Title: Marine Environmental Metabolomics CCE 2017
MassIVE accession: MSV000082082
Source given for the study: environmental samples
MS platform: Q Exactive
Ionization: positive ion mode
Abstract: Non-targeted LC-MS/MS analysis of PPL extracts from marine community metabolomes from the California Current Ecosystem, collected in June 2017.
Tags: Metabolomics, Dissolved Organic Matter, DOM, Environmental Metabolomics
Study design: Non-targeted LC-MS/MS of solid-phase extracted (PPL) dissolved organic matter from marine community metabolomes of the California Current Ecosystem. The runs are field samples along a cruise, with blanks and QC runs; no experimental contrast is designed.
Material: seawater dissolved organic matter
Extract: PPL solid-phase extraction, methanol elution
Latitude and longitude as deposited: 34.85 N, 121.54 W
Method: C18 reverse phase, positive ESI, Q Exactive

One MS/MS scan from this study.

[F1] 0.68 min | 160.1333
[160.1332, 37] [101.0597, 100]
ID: Composition C8H18NO2+; not identified further. Confidence 1.00.
Peak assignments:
- 160.1332 C8H18NO2+ precursor
- 101.0597 C5H9O2+ loss of C3H9N
